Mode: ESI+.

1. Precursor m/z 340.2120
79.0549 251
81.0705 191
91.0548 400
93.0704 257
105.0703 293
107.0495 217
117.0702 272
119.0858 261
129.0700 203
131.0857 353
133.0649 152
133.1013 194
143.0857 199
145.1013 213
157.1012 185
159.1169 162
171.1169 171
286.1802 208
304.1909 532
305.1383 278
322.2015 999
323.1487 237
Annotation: Composition C18H30NO5+; not identified further. Estimated probability 1.00. It comes off at 373 s.
Annotated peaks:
  m/z 79.0549 C6H7+
  m/z 81.0705 C6H9+
  m/z 91.0548 C7H7+
  m/z 93.0704 C7H9+
  m/z 105.0703 C8H9+
  m/z 107.0495 C7H7O+
  m/z 117.0702 C9H9+
  m/z 119.0858 C9H11+
  m/z 129.0700 C10H9+
  m/z 131.0857 C10H11+
  m/z 133.0649 C9H9O+
  m/z 143.0857 C11H11+
  m/z 159.1169 C12H15+
  m/z 171.1169 C13H15+
  m/z 286.1802 C18H24NO2+ loss of 3 H2O
  m/z 304.1909 C18H26NO3+ loss of 2 H2O
  m/z 322.2015 C18H28NO4+ loss of H2O

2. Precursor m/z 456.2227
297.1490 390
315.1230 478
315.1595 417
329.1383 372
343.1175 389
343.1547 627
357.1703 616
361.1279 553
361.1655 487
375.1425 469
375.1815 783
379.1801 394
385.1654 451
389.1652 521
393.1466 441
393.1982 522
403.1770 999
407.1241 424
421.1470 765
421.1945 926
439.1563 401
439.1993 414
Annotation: Ion C22H34NO9+, likely [M+NH4]+ of C22H30O9; structure open. Estimated probability 0.93. It comes off at 373 s.
Annotated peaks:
  m/z 297.1490 C19H21O3+
  m/z 315.1595 C19H23O4+
  m/z 329.1383 C19H21O5+
  m/z 343.1175 C19H19O6+
  m/z 343.1547 C20H23O5+
  m/z 357.1703 C21H25O5+ loss of CH9NO4
  m/z 361.1279 C19H21O7+ loss of C3H13NO2
  m/z 361.1655 C20H25O6+ loss of C2H9NO3
  m/z 375.1815 C21H27O6+ loss of CH7NO3
  m/z 385.1654 C22H25O6+ loss of H9NO3
  m/z 403.1770 C22H27O7+ loss of 2 H2O + NH3

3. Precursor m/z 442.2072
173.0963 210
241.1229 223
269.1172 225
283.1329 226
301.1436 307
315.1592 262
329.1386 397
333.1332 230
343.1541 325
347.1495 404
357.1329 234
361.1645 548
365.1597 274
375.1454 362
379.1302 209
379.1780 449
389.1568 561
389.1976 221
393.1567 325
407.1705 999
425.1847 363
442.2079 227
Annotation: Ion C21H32NO9+, likely [M+NH4]+ of C21H28O9; structure open. Estimated probability 0.96. It comes off at 373 s.
Annotated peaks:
  m/z 173.0963 C12H13O+
  m/z 241.1229 C16H17O2+
  m/z 283.1329 C18H19O3+
  m/z 301.1436 C18H21O4+
  m/z 315.1592 C19H23O4+
  m/z 329.1386 C19H21O5+
  m/z 333.1332 C18H21O6+
  m/z 343.1541 C20H23O5+ loss of CH9NO4
  m/z 347.1495 C19H23O6+ loss of C2H9NO3
  m/z 357.1329 C20H21O6+ loss of CH11NO3
  m/z 361.1645 C20H25O6+ loss of CH7NO3
  m/z 365.1597 C19H25O7+ loss of C2H7NO2
  m/z 375.1454 C20H23O7+ loss of CH9NO2
  m/z 407.1705 C21H27O8+ loss of H2O + NH3
  m/z 442.2079 C21H32NO9+ precursor

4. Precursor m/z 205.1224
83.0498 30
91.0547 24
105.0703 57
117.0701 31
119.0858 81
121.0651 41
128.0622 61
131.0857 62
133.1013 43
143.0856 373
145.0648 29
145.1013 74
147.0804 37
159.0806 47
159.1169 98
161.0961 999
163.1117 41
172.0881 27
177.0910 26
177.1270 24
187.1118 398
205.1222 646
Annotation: Composition C13H17O2+; not identified further. Estimated probability 1.00. It comes off at 376 s.
Annotated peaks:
  m/z 105.0703 C8H9+
  m/z 119.0858 C9H11+ loss of C4H6O2
  m/z 121.0651 C8H9O+ loss of C5H8O
  m/z 131.0857 C10H11+ loss of C3H6O2
  m/z 143.0856 C11H11+ loss of C2H6O2
  m/z 159.0806 C11H11O+ loss of C2H6O
  m/z 159.1169 C12H15+ loss of CH2O2
  m/z 161.0961 C11H13O+ loss of C2H4O
  m/z 163.1117 C11H15O+ loss of C2H2O
  m/z 187.1118 C13H15O+ loss of H2O
  m/z 205.1222 C13H17O2+ precursor

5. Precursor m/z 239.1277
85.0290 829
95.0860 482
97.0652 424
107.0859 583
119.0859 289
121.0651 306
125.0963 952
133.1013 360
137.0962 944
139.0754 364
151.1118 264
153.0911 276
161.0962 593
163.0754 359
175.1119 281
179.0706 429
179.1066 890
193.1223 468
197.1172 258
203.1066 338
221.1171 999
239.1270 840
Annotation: Ion C13H19O4+, likely [M+H]+ of C13H18O4; structure open. Estimated probability 0.96. It comes off at 377 s.
Annotated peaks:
  m/z 85.0290 C4H5O2+
  m/z 95.0860 C7H11+
  m/z 97.0652 C6H9O+
  m/z 107.0859 C8H11+
  m/z 119.0859 C9H11+
  m/z 121.0651 C8H9O+
  m/z 125.0963 C8H13O+
  m/z 137.0962 C9H13O+
  m/z 139.0754 C8H11O2+
  m/z 151.1118 C10H15O+ loss of C3H4O3
  m/z 153.0911 C9H13O2+ loss of C4H6O2
  m/z 161.0962 C11H13O+ loss of C2H6O3
  m/z 163.0754 C10H11O2+ loss of C3H8O2
  m/z 175.1119 C12H15O+ loss of CH2O2 + H2O
  m/z 179.0706 C10H11O3+ loss of C3H8O
  m/z 179.1066 C11H15O2+ loss of C2H4O2
  m/z 193.1223 C12H17O2+ loss of CH2O2
  m/z 197.1172 C11H17O3+ loss of C2H2O
  m/z 203.1066 C13H15O2+ loss of 2 H2O
  m/z 221.1171 C13H17O3+ loss of H2O
  m/z 239.1270 C13H19O4+ precursor

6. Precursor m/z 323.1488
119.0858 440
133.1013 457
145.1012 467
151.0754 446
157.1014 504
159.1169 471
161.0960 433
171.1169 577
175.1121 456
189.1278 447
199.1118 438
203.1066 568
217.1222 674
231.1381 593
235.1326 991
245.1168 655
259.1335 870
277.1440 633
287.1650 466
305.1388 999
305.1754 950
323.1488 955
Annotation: Composition C17H23O6+; not identified further. Estimated probability 1.00. It comes off at 378 s.
Annotated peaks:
  m/z 119.0858 C9H11+
  m/z 151.0754 C9H11O2+
  m/z 159.1169 C12H15+
  m/z 161.0960 C11H13O+
  m/z 171.1169 C13H15+
  m/z 175.1121 C12H15O+
  m/z 189.1278 C13H17O+
  m/z 199.1118 C14H15O+
  m/z 203.1066 C13H15O2+
  m/z 217.1222 C14H17O2+
  m/z 231.1381 C15H19O2+ loss of C2H4O4
  m/z 235.1326 C14H19O3+ loss of C3H4O3
  m/z 245.1168 C15H17O3+ loss of C2H6O3
  m/z 259.1335 C16H19O3+ loss of CH2O2 + H2O
  m/z 277.1440 C16H21O4+ loss of CH2O2
  m/z 305.1388 C17H21O5+ loss of H2O
  m/z 323.1488 C17H23O6+ precursor

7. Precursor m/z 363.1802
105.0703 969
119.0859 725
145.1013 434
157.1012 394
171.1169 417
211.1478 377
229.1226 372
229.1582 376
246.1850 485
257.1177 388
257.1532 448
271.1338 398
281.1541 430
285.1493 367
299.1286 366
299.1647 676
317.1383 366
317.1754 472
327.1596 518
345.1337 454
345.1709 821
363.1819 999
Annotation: Composition C20H27O6+; not identified further. Estimated probability 1.00. It comes off at 378 s.
Annotated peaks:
  m/z 105.0703 C8H9+
  m/z 119.0859 C9H11+
  m/z 171.1169 C13H15+
  m/z 211.1478 C16H19+
  m/z 229.1226 C15H17O2+
  m/z 229.1582 C16H21O+
  m/z 257.1177 C16H17O3+
  m/z 257.1532 C17H21O2+
  m/z 271.1338 C17H19O3+ loss of C3H8O3
  m/z 281.1541 C19H21O2+ loss of CH6O4
  m/z 285.1493 C18H21O3+ loss of C2H6O3
  m/z 299.1286 C18H19O4+ loss of C2H8O2
  m/z 299.1647 C19H23O3+ loss of CH2O2 + H2O
  m/z 317.1383 C18H21O5+ loss of C2H6O
  m/z 317.1754 C19H25O4+ loss of CH2O2
  m/z 327.1596 C20H23O4+ loss of 2 H2O
  m/z 345.1709 C20H25O5+ loss of H2O
  m/z 363.1819 C20H27O6+ precursor

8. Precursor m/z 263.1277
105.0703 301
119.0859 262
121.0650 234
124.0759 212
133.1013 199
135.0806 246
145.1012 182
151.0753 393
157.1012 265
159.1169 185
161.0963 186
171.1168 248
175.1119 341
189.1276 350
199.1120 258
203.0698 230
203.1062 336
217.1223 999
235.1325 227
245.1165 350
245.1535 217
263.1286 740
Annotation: Composition C15H19O4+; not identified further. Estimated probability 1.00. It comes off at 379 s.
Annotated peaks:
  m/z 105.0703 C8H9+
  m/z 119.0859 C9H11+
  m/z 121.0650 C8H9O+
  m/z 135.0806 C9H11O+
  m/z 151.0753 C9H11O2+
  m/z 159.1169 C12H15+
  m/z 161.0963 C11H13O+
  m/z 171.1168 C13H15+ loss of C2H4O4
  m/z 175.1119 C12H15O+ loss of C3H4O3
  m/z 189.1276 C13H17O+ loss of C2H2O3
  m/z 199.1120 C14H15O+ loss of CH2O2 + H2O
  m/z 203.0698 C12H11O3+ loss of C3H8O
  m/z 203.1062 C13H15O2+ loss of C2H4O2
  m/z 217.1223 C14H17O2+ loss of CH2O2
  m/z 235.1325 C14H19O3+ loss of CO
  m/z 263.1286 C15H19O4+ precursor

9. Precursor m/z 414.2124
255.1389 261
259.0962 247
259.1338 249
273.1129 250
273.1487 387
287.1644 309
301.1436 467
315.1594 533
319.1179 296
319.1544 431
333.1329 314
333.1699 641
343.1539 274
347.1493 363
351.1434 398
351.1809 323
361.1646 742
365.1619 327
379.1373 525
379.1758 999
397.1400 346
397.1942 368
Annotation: Ion C20H32NO8+, likely [M+NH4]+ of C20H28O8; structure open. Estimated probability 0.98. It comes off at 382 s.
Annotated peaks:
  m/z 255.1389 C17H19O2+
  m/z 273.1487 C17H21O3+
  m/z 287.1644 C18H23O3+
  m/z 301.1436 C18H21O4+
  m/z 315.1594 C19H23O4+ loss of CH9NO4
  m/z 319.1179 C17H19O6+ loss of C3H13NO2
  m/z 319.1544 C18H23O5+ loss of C2H9NO3
  m/z 333.1329 C18H21O6+ loss of C2H11NO2
  m/z 333.1699 C19H25O5+ loss of CH7NO3
  m/z 343.1539 C20H23O5+ loss of H9NO3
  m/z 347.1493 C19H23O6+ loss of CH9NO2
  m/z 351.1434 C18H23O7+ loss of C2H9NO
  m/z 351.1809 C19H27O6+ loss of CH5NO2
  m/z 361.1646 C20H25O6+ loss of 2 H2O + NH3
  m/z 379.1758 C20H27O7+ loss of H2O + NH3

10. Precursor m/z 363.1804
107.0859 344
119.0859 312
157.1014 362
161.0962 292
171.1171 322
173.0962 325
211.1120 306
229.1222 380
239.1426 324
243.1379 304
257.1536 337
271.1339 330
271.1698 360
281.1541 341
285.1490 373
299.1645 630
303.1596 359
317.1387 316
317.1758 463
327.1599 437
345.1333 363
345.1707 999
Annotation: Unassigned. It comes off at 384 s.

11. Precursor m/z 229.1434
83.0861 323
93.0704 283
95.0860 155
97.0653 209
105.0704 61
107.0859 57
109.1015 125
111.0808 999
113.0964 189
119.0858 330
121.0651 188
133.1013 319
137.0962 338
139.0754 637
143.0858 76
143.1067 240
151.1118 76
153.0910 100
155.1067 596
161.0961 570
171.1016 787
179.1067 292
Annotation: Ion C12H21O4+, likely [M+H]+ of C12H20O4; structure open. Estimated probability 0.90. It comes off at 386 s.
Annotated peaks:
  m/z 83.0861 C6H11+
  m/z 93.0704 C7H9+
  m/z 95.0860 C7H11+
  m/z 97.0653 C6H9O+
  m/z 105.0704 C8H9+
  m/z 107.0859 C8H11+
  m/z 109.1015 C8H13+
  m/z 111.0808 C7H11O+
  m/z 113.0964 C7H13O+
  m/z 119.0858 C9H11+
  m/z 121.0651 C8H9O+
  m/z 137.0962 C9H13O+ loss of C3H8O3
  m/z 139.0754 C8H11O2+ loss of C4H10O2
  m/z 143.0858 C11H11+ loss of CH10O4
  m/z 143.1067 C8H15O2+ loss of C4H6O2
  m/z 151.1118 C10H15O+ loss of C2H6O3
  m/z 153.0910 C9H13O2+ loss of C3H8O2
  m/z 155.1067 C9H15O2+ loss of C3H6O2
  m/z 161.0961 C11H13O+ loss of CH8O3
  m/z 171.1016 C9H15O3+ loss of C3H6O
  m/z 179.1067 C11H15O2+ loss of CH6O2

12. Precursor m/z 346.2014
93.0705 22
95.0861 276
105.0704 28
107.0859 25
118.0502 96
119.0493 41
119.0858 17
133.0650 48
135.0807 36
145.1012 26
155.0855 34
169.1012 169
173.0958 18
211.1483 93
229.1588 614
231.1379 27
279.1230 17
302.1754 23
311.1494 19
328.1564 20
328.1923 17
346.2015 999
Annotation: Composition C20H28NO4+; not identified further. Estimated probability 1.00. It comes off at 386 s.
Annotated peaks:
  m/z 95.0861 C7H11+
  m/z 105.0704 C8H9+
  m/z 107.0859 C8H11+
  m/z 118.0502 C4H8NO3+
  m/z 119.0493 C8H7O+
  m/z 133.0650 C9H9O+
  m/z 135.0807 C9H11O+
  m/z 155.0855 C12H11+
  m/z 169.1012 C13H13+
  m/z 211.1483 C16H19+
  m/z 229.1588 C16H21O+
  m/z 231.1379 C15H19O2+
  m/z 346.2015 C20H28NO4+ precursor

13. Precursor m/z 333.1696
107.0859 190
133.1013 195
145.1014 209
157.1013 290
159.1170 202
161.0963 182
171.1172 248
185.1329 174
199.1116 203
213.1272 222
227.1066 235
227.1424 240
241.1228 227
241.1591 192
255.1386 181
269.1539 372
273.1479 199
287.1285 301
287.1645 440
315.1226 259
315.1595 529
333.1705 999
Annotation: Composition C19H25O5+; not identified further. Estimated probability 1.00. It comes off at 386 s.
Annotated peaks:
  m/z 107.0859 C8H11+
  m/z 159.1170 C12H15+
  m/z 161.0963 C11H13O+
  m/z 171.1172 C13H15+
  m/z 185.1329 C14H17+
  m/z 199.1116 C14H15O+
  m/z 213.1272 C15H17O+
  m/z 227.1066 C15H15O2+
  m/z 241.1228 C16H17O2+ loss of C3H8O3
  m/z 241.1591 C17H21O+ loss of C2H4O4
  m/z 255.1386 C17H19O2+ loss of C2H6O3
  m/z 269.1539 C18H21O2+ loss of CH2O2 + H2O
  m/z 287.1285 C17H19O4+ loss of C2H6O
  m/z 287.1645 C18H23O3+ loss of CH2O2
  m/z 315.1595 C19H23O4+ loss of H2O
  m/z 333.1705 C19H25O5+ precursor

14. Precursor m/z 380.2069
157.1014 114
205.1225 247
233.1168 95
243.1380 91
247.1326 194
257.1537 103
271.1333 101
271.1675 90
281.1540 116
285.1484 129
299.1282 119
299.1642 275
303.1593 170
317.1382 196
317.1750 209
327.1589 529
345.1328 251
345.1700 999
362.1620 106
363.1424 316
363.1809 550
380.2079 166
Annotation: Ion C20H30NO6+, likely [M+NH4]+ of C20H26O6; structure open. Estimated probability 0.97. It comes off at 388 s.
Annotated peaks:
  m/z 205.1225 C13H17O2+
  m/z 233.1168 C14H17O3+
  m/z 243.1380 C16H19O2+
  m/z 247.1326 C15H19O3+
  m/z 257.1537 C17H21O2+
  m/z 271.1333 C17H19O3+
  m/z 281.1540 C19H21O2+ loss of CH9NO4
  m/z 285.1484 C18H21O3+ loss of C2H9NO3
  m/z 299.1282 C18H19O4+ loss of C2H11NO2
  m/z 299.1642 C19H23O3+ loss of CH7NO3
  m/z 303.1593 C18H23O4+ loss of C2H7NO2
  m/z 317.1382 C18H21O5+ loss of C2H9NO
  m/z 317.1750 C19H25O4+ loss of CH5NO2
  m/z 327.1589 C20H23O4+ loss of 2 H2O + NH3
  m/z 345.1700 C20H25O5+ loss of H2O + NH3
  m/z 363.1809 C20H27O6+ loss of NH3
  m/z 380.2079 C20H30NO6+ precursor

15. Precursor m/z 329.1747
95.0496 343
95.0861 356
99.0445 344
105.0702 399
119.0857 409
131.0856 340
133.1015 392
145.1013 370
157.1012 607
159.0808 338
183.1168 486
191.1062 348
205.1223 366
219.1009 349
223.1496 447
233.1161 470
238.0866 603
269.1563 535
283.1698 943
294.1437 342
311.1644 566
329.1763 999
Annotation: Composition C20H25O4+; not identified further. Estimated probability 1.00. It comes off at 389 s.
Annotated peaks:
  m/z 95.0496 C6H7O+
  m/z 95.0861 C7H11+
  m/z 99.0445 C5H7O2+
  m/z 105.0702 C8H9+
  m/z 119.0857 C9H11+
  m/z 131.0856 C10H11+
  m/z 159.0808 C11H11O+
  m/z 183.1168 C14H15+
  m/z 191.1062 C12H15O2+
  m/z 205.1223 C13H17O2+
  m/z 283.1698 C19H23O2+ loss of CH2O2
  m/z 311.1644 C20H23O3+ loss of H2O
  m/z 329.1763 C20H25O4+ precursor

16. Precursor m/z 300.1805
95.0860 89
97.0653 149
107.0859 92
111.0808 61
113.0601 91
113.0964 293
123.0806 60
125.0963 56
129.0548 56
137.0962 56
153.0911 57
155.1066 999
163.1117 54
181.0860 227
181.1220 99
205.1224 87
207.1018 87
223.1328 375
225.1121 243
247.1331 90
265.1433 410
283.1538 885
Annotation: Ion C15H26NO5+, likely [M+NH4]+ of C15H22O5; structure open. Estimated probability 0.99. It comes off at 390 s.
Annotated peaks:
  m/z 95.0860 C7H11+
  m/z 97.0653 C6H9O+
  m/z 107.0859 C8H11+
  m/z 111.0808 C7H11O+
  m/z 113.0601 C6H9O2+
  m/z 113.0964 C7H13O+
  m/z 123.0806 C8H11O+
  m/z 125.0963 C8H13O+
  m/z 129.0548 C6H9O3+
  m/z 137.0962 C9H13O+
  m/z 153.0911 C9H13O2+
  m/z 155.1066 C9H15O2+
  m/z 163.1117 C11H15O+
  m/z 181.0860 C10H13O3+
  m/z 181.1220 C11H17O2+
  m/z 205.1224 C13H17O2+ loss of C2H9NO3
  m/z 207.1018 C12H15O3+ loss of C3H11NO2
  m/z 223.1328 C13H19O3+ loss of C2H7NO2
  m/z 225.1121 C12H17O4+ loss of C3H9NO
  m/z 247.1331 C15H19O3+ loss of 2 H2O + NH3
  m/z 265.1433 C15H21O4+ loss of H2O + NH3
  m/z 283.1538 C15H23O5+ loss of NH3

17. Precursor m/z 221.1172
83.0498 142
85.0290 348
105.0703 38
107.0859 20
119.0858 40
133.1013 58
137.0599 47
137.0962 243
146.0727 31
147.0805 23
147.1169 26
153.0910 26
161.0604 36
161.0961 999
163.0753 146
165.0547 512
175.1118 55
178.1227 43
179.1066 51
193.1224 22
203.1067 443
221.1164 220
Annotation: Composition C13H17O3+; not identified further. Estimated probability 1.00. It comes off at 391 s.
Annotated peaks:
  m/z 83.0498 C5H7O+
  m/z 85.0290 C4H5O2+
  m/z 137.0599 C8H9O2+ loss of C5H8O
  m/z 137.0962 C9H13O+ loss of C4H4O2
  m/z 161.0961 C11H13O+ loss of C2H4O2
  m/z 163.0753 C10H11O2+ loss of C3H6O
  m/z 165.0547 C9H9O3+ loss of C4H8
  m/z 175.1118 C12H15O+ loss of CH2O2
  m/z 179.1066 C11H15O2+ loss of C2H2O
  m/z 203.1067 C13H15O2+ loss of H2O
  m/z 221.1164 C13H17O3+ precursor

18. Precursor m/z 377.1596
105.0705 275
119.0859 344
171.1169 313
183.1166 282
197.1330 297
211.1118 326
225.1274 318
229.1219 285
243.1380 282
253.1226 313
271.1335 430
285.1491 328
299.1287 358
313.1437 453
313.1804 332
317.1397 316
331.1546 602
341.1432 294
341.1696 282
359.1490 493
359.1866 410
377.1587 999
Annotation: Composition C20H25O7+; not identified further. Estimated probability 1.00. It comes off at 392 s.
Annotated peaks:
  m/z 105.0705 C8H9+
  m/z 119.0859 C9H11+
  m/z 171.1169 C13H15+
  m/z 183.1166 C14H15+
  m/z 197.1330 C15H17+
  m/z 211.1118 C15H15O+
  m/z 225.1274 C16H17O+
  m/z 229.1219 C15H17O2+
  m/z 243.1380 C16H19O2+
  m/z 253.1226 C17H17O2+
  m/z 271.1335 C17H19O3+
  m/z 285.1491 C18H21O3+ loss of C2H4O4
  m/z 299.1287 C18H19O4+ loss of C2H6O3
  m/z 313.1437 C19H21O4+ loss of CH2O2 + H2O
  m/z 317.1397 C18H21O5+ loss of C2H4O2
  m/z 331.1546 C19H23O5+ loss of CH2O2
  m/z 359.1490 C20H23O6+ loss of H2O
  m/z 377.1587 C20H25O7+ precursor

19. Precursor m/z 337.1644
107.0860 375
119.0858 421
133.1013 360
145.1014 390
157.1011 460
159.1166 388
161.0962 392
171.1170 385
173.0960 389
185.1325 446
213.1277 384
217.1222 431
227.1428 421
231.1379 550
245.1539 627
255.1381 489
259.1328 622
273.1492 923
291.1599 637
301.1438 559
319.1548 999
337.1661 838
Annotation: Ion C18H25O6+, likely [M+H]+ of C18H24O6; structure open. Estimated probability 0.94. It comes off at 392 s.
Annotated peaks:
  m/z 107.0860 C8H11+
  m/z 119.0858 C9H11+
  m/z 159.1166 C12H15+
  m/z 161.0962 C11H13O+
  m/z 171.1170 C13H15+
  m/z 173.0960 C12H13O+
  m/z 185.1325 C14H17+
  m/z 213.1277 C15H17O+
  m/z 217.1222 C14H17O2+
  m/z 227.1428 C16H19O+
  m/z 231.1379 C15H19O2+
  m/z 245.1539 C16H21O2+ loss of C2H4O4
  m/z 255.1381 C17H19O2+ loss of CH6O4
  m/z 259.1328 C16H19O3+ loss of C2H6O3
  m/z 273.1492 C17H21O3+ loss of CH2O2 + H2O
  m/z 291.1599 C17H23O4+ loss of CH2O2
  m/z 301.1438 C18H21O4+ loss of 2 H2O
  m/z 319.1548 C18H23O5+ loss of H2O
  m/z 337.1661 C18H25O6+ precursor

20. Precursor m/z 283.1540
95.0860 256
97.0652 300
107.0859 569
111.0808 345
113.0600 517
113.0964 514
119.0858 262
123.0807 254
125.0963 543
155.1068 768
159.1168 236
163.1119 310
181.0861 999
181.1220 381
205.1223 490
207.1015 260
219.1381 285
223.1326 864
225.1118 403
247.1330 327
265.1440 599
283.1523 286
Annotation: Ion C15H23O5+, likely [M+H]+ of C15H22O5; structure open. Estimated probability 0.95. It comes off at 392 s.
Annotated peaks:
  m/z 95.0860 C7H11+
  m/z 97.0652 C6H9O+
  m/z 107.0859 C8H11+
  m/z 111.0808 C7H11O+
  m/z 113.0600 C6H9O2+
  m/z 113.0964 C7H13O+
  m/z 119.0858 C9H11+
  m/z 123.0807 C8H11O+
  m/z 125.0963 C8H13O+
  m/z 155.1068 C9H15O2+
  m/z 159.1168 C12H15+
  m/z 163.1119 C11H15O+
  m/z 181.0861 C10H13O3+
  m/z 181.1220 C11H17O2+
  m/z 205.1223 C13H17O2+ loss of C2H6O3
  m/z 207.1015 C12H15O3+ loss of C3H8O2
  m/z 219.1381 C14H19O2+ loss of CH2O2 + H2O
  m/z 223.1326 C13H19O3+ loss of C2H4O2
  m/z 225.1118 C12H17O4+ loss of C3H6O
  m/z 247.1330 C15H19O3+ loss of 2 H2O
  m/z 265.1440 C15H21O4+ loss of H2O
  m/z 283.1523 C15H23O5+ precursor

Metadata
Source given for the study: environmental samples
Mass spectrometer: Q Exactive
Preparation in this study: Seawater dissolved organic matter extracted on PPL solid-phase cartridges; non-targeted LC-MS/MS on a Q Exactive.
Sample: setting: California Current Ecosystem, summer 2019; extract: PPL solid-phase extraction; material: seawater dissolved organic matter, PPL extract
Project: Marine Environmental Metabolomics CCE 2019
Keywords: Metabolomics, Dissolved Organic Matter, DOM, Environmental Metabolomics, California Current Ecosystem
